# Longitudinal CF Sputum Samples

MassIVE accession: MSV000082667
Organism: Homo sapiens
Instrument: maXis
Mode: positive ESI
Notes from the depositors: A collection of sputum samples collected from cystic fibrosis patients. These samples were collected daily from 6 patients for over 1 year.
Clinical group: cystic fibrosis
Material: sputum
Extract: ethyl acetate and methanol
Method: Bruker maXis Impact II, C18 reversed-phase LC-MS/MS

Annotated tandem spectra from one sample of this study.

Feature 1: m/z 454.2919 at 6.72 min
436.116 : 24.5
435.113 : 52.0
433.127 : 5.5
432.128 : 14.8
431.121 : 46.3
425.131 : 12.3
415.111 : 7.8
413.113 : 13.2
367.100 : 4.3
343.123 : 6.3
324.125 : 5.2
323.115 : 14.2
314.276 : 22.5
313.273 : 100.0 [C19H37O3+]
313.132 : 5.8
295.124 : 6.1
282.280 : 23.2
256.111 : 4.8
255.112 : 16.8
255.074 : 12.1
241.096 : 6.1
231.083 : 4.3
230.081 : 31.0
229.094 : 37.0
216.062 : 3.9
212.069 : 14.5
198.044 : 12.4
197.039 : 91.8
194.060 : 12.0
185.038 : 4.8
155.006 : 4.7
132.051 : 7.9
131.047 : 61.0 [C9H7O+]
109.099 : 8.3
103.052 : 24.6
98.982 : 4.6
-> [M+H]+ of LPE 16:0, C21H44NO7P (rule-based lipid annotation).

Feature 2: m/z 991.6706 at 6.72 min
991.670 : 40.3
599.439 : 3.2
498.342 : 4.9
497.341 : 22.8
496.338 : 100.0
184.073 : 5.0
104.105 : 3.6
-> Ion formula C48H101N2O14P2+; adduct and structure open. Estimated probability 0.98.

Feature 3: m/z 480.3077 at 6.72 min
341.290 : 4.3
340.291 : 19.1
339.288 : 100.0 [C21H39O3+]
308.294 : 10.8 [C20H38NO+]
265.251 : 5.3 [C18H33O+]
247.239 : 3.6
149.132 : 3.2
135.114 : 5.2
121.098 : 4.0
111.116 : 3.9
95.084 : 4.5 [C7H11+]
-> lysophosphatidylethanolamine; LPE 18:1; C23H46NO7P; [M+H]+.

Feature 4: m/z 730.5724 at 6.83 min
695.536 : 4.3 [C41H76O6P+]
590.560 : 4.3 [C35H77NO3P+]
589.553 : 11.1 [C39H73O3+]
586.534 : 5.2
570.314 : 5.2
439.223 : 4.6
426.730 : 4.9
397.263 : 5.2
393.303 : 4.6
392.281 : 14.4
390.274 : 6.0 [C20H41NO4P+]
365.305 : 4.8
342.294 : 4.8
341.298 : 4.4
341.193 : 4.3
340.296 : 13.6
339.286 : 63.3 [C21H39O3+]
338.270 : 5.6
337.273 : 25.0 [C21H37O3+]
313.365 : 6.8
310.310 : 4.8 [C20H40NO+]
310.286 : 4.4
308.299 : 5.5
307.302 : 6.7
296.336 : 4.6
294.317 : 12.0
292.295 : 4.6
284.296 : 5.1
279.275 : 4.3
276.275 : 5.1
264.266 : 4.6 [C18H34N+]
184.072 : 100.0
135.921 : 4.5
121.098 : 4.4
110.102 : 4.6
95.084 : 7.3 [C7H11+]
-> Ion formula C41H81NO7P+; adduct and structure open. Likely class: Glycerophospholipids. Estimated probability 1.00.

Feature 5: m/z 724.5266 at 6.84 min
721.595 : 4.9
585.520 : 5.9 [C39H69O3+]
562.319 : 3.9
476.211 : 4.1
460.280 : 4.0
457.201 : 4.6
438.298 : 6.5
413.179 : 3.8
371.372 : 3.9
364.260 : 8.6
363.292 : 13.0
362.274 : 21.1
361.271 : 71.0 [C23H37O3+]
339.287 : 20.5 [C21H39O3+]
338.273 : 4.7
337.273 : 14.6 [C21H37O3+]
313.219 : 4.4
302.308 : 5.7
287.237 : 7.8
284.295 : 8.4
279.266 : 12.0 [C19H35O+]
269.221 : 9.9
266.284 : 10.5
265.253 : 4.0
263.123 : 4.3
205.194 : 4.1 [C15H25+]
201.160 : 4.1
186.077 : 3.9
185.076 : 20.1
184.072 : 100.0
161.101 : 4.8
145.993 : 3.9
134.103 : 4.4
117.067 : 4.1
111.115 : 7.6 [C8H15+]
105.069 : 5.8 [C8H9+]
-> Ion formula C41H75NO7P+; adduct and structure open. Estimated probability 0.94.

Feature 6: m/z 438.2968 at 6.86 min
438.293 : 4.5 [precursor]
420.288 : 4.2
364.259 : 7.5 [C18H39NO4P+]
285.297 : 4.3
284.293 : 19.1 [C18H38NO+]
267.285 : 17.7
266.283 : 100.0 [C18H36N+]
155.008 : 4.1 [C3H8O5P+]
-> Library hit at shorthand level: LPE O-16:1 | C21H44NO6P | [M+H]+.

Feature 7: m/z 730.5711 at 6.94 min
728.568 : 9.4
653.300 : 4.5
591.552 : 9.0
589.552 : 10.6 [C39H73O3+]
588.556 : 7.8
587.546 : 6.8
586.528 : 6.7 [C35H73NO3P+]
543.237 : 4.8
393.303 : 4.8
392.292 : 14.7
390.271 : 9.8
365.302 : 5.4 [C23H41O3+]
363.281 : 5.2
341.294 : 11.1
340.292 : 13.5
339.286 : 83.7 [C21H39O3+]
338.274 : 12.5
337.272 : 40.7 [C21H37O3+]
314.282 : 4.7 [C22H36N+]
308.288 : 5.9
307.297 : 9.4 [C21H39O+]
306.279 : 7.0
303.305 : 4.5
267.274 : 4.5
264.239 : 5.1
219.113 : 4.8 [C10H20O3P+]
185.175 : 5.0
185.092 : 5.3 [C6H18O4P+]
184.072 : 100.0
163.146 : 5.0
139.108 : 5.2
135.119 : 6.6
125.004 : 5.0
110.070 : 4.8
109.099 : 4.8 [C8H13+]
85.099 : 4.5
-> Ion formula C41H81NO7P+; adduct and structure open. Estimated probability 1.00.

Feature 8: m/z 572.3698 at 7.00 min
572.375 : 17.4
534.766 : 5.1
498.288 : 3.2
438.229 : 4.1
411.270 : 3.1
407.793 : 3.2
383.152 : 3.2
271.107 : 3.2
269.162 : 4.3
267.181 : 3.5
235.041 : 3.2
231.210 : 3.5
205.089 : 4.0
185.075 : 7.7
184.072 : 100.0
181.025 : 3.8
177.034 : 4.2
176.990 : 3.8
167.978 : 3.4
145.060 : 4.5
124.998 : 9.1 [C2H6O4P+]
105.107 : 6.6
104.106 : 13.4 [C5H14NO+]
-> Fragments are those of a lysophosphatidylcholine. Mass fits LPC 22:4, C30H54NO7P, as [M+H]+. The chain is known only by its carbons and double bonds.

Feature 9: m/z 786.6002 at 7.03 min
786.601 : 4.1 [precursor]
606.554 : 6.2
605.548 : 56.2 [C39H73O4+]
604.534 : 5.5
603.534 : 15.5
352.285 : 6.3
339.287 : 5.6 [C21H39O3+]
185.075 : 5.1
184.072 : 100.0
-> Level 3: PC 36:2 | C44H84NO8P | [M+H]+. Sum composition; the individual chains are not resolved.

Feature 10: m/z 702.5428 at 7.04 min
700.534 : 5.0
674.357 : 5.0
642.474 : 4.0
640.291 : 7.5
563.551 : 6.4
561.519 : 7.3 [C37H69O3+]
530.348 : 4.8
528.229 : 4.1
508.383 : 6.3
503.773 : 4.4
477.219 : 4.6
428.693 : 4.5
365.126 : 5.0
364.266 : 17.3
340.293 : 25.5
339.288 : 100.0 [C21H39O3+]
338.271 : 7.3
337.271 : 21.9 [C21H37O3+]
337.197 : 5.3
313.352 : 5.4
313.272 : 9.5 [C19H37O3+]
308.291 : 5.6 [C20H38NO+]
292.296 : 9.7
279.265 : 15.4 [C19H35O+]
265.247 : 7.5
245.226 : 4.3 [C18H29+]
195.065 : 4.6
184.071 : 80.5
164.077 : 4.6
163.077 : 4.3
149.128 : 4.1
143.088 : 5.7
140.153 : 5.3
124.120 : 4.8
121.103 : 4.2
109.099 : 4.7
-> Ion formula C39H77NO7P+; adduct and structure open. Estimated probability 1.00.

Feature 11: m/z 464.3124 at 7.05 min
464.313 : 3.3 [precursor]
390.275 : 5.1 [C20H41NO4P+]
311.314 : 5.5
310.309 : 26.6 [C20H40NO+]
293.302 : 20.9
292.298 : 100.0 [C20H38N+]
155.010 : 5.9 [C3H8O5P+]
98.983 : 4.5
-> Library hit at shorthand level: LPE O-18:2 | C23H46NO6P | [M+H]+.

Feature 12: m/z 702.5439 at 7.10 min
646.307 : 4.5
563.534 : 10.1 [C37H71O3+]
562.524 : 4.2
561.521 : 11.1 [C37H69O3+]
477.306 : 4.2
477.225 : 4.5
438.296 : 5.4 [C21H45NO6P+]
365.269 : 7.4
365.136 : 40.9
364.263 : 27.7
343.153 : 4.7
341.296 : 4.5
340.292 : 15.7
339.288 : 100.0 [C21H39O3+]
338.273 : 9.7
337.269 : 22.8
332.963 : 4.3
314.276 : 9.3
313.279 : 5.3
308.295 : 6.6
303.010 : 4.1
279.273 : 13.1
266.284 : 6.6 [C18H36N+]
219.212 : 4.8
186.071 : 5.1
185.071 : 5.5
184.071 : 63.8
165.165 : 7.4
164.075 : 11.1
163.074 : 82.1 [C10H11O2+]
149.134 : 4.8
135.120 : 5.3
121.103 : 5.3
109.098 : 5.3
105.032 : 6.4
93.066 : 8.5
-> Ion formula C39H77NO7P+; adduct and structure open. Estimated probability 0.96.

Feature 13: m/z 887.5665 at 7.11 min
887.574 : 7.1
824.466 : 3.7
787.416 : 3.5
637.359 : 5.5
631.568 : 4.8
631.534 : 4.1
630.541 : 11.7
629.540 : 34.4
628.540 : 32.7 [C41H72O4+•]
627.530 : 100.0 [C41H71O4+]
626.522 : 7.1
625.507 : 6.9
616.540 : 4.5
593.790 : 4.6
583.323 : 3.5
577.255 : 3.7
480.741 : 3.8
468.733 : 3.9
430.317 : 4.1
395.310 : 3.9
387.226 : 3.5
358.230 : 5.2
342.311 : 8.1
341.302 : 32.4 [C21H41O3+]
313.362 : 3.6
311.197 : 3.5
283.030 : 5.0
273.152 : 3.5
269.224 : 4.2 [C20H29+]
267.208 : 3.6
253.141 : 3.4
216.956 : 3.9
203.176 : 3.6
184.073 : 5.5
151.149 : 3.9
117.068 : 3.5
-> Ion C47H84O13P+, likely [M+H]+ of C47H83O13P; structure open. Estimated probability 0.92.

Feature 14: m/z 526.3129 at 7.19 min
400.414 : 3.5
354.300 : 6.1
343.304 : 6.0
342.306 : 13.6
341.303 : 100.0 [C21H41O3+]
339.291 : 11.8
330.197 : 3.3
325.153 : 3.1
316.995 : 3.6
285.283 : 3.5
280.164 : 3.5
263.194 : 3.5
249.265 : 4.0
211.105 : 4.5
186.079 : 4.2
173.025 : 6.5
157.052 : 3.4
156.013 : 3.2
139.109 : 3.1
135.115 : 7.1
121.100 : 7.0 [C9H13+]
109.097 : 3.8
108.070 : 4.0
107.082 : 4.5
106.045 : 3.6
98.980 : 3.6
94.005 : 3.5
77.035 : 3.9
-> Ion formula C24H49NO9P+; adduct and structure open. Likely class: Glycerophospholipids. Estimated probability 0.95.

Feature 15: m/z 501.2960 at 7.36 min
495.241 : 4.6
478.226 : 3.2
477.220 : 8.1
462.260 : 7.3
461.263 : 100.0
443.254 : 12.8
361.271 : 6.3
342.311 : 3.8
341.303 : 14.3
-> No annotation.

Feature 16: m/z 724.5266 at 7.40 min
721.587 : 3.9
585.534 : 3.3
584.504 : 4.9
583.500 : 7.0
365.263 : 5.5
364.261 : 24.2 [C25H34NO+]
363.286 : 12.2 [C23H39O3+]
362.275 : 20.9
361.273 : 59.1
339.293 : 7.5
337.270 : 16.3 [C21H37O3+]
330.280 : 5.0
279.267 : 8.7 [C19H35O+]
269.224 : 6.4 [C20H29+]
266.278 : 4.1
203.176 : 8.4
185.076 : 13.3
184.072 : 100.0
175.146 : 3.3
161.132 : 3.5
157.099 : 3.6
155.011 : 3.3
149.129 : 4.1
135.115 : 8.2 [C10H15+]
133.098 : 3.4
124.997 : 3.5
123.111 : 3.0
121.100 : 4.2 [C9H13+]
107.083 : 4.3
105.068 : 3.2
97.066 : 3.1
-> Ion formula C41H75NO7P+; adduct and structure open. Estimated probability 0.99.

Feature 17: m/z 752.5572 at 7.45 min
707.510 : 4.8
613.552 : 13.9
612.548 : 6.6
611.535 : 14.3 [C39H72NaO3+]
609.526 : 9.8
577.508 : 6.9
484.277 : 4.6 [C23H44NNaO6P+]
392.292 : 14.9
390.276 : 24.3
389.305 : 18.7
388.291 : 9.4 [C19H44NNaO3P+]
387.292 : 26.1
365.309 : 5.1
364.263 : 7.6
363.289 : 14.8
362.275 : 26.2
361.274 : 100.0 [C26H35N+•]
340.303 : 5.6
339.292 : 9.1
337.269 : 11.2 [C19H38NaO3+]
287.233 : 5.8 [C18H32NaO+]
284.298 : 4.9
269.224 : 10.7 [C20H29+]
247.241 : 4.3 [C18H31+]
203.181 : 4.5
186.077 : 9.8
185.131 : 7.5 [C14H17+]
185.075 : 7.9
184.071 : 47.6
161.131 : 5.0 [C12H17+]
151.113 : 4.4
135.114 : 5.3
111.112 : 5.6
109.102 : 10.0
97.064 : 5.3 [C6H9O+]
95.087 : 5.1
-> Ion formula C41H80NNaO7P+; adduct and structure open. Another ion of the same compound would help confirm this. Estimated probability 0.95.

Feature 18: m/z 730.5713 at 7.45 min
590.558 : 5.2 [C35H77NO3P+]
589.556 : 7.5
587.546 : 3.8
393.295 : 3.5
392.288 : 8.3 [C20H43NO4P+]
390.271 : 7.5
365.310 : 3.5
364.290 : 5.9
340.287 : 14.3
339.288 : 65.4 [C21H39O3+]
338.278 : 9.1
337.275 : 35.7 [C24H35N+•]
308.294 : 6.9 [C20H38NO+]
307.301 : 8.1
293.300 : 3.0
265.250 : 4.0 [C18H33O+]
184.072 : 100.0
147.115 : 4.6 [C11H15+]
135.121 : 3.1
124.995 : 3.5
123.115 : 3.5
107.084 : 3.8
95.084 : 9.3 [C7H11+]
86.093 : 4.4
-> Ion formula C41H81NO7P+; adduct and structure open. Likely class: Glycerophospholipids. Estimated probability 1.00.
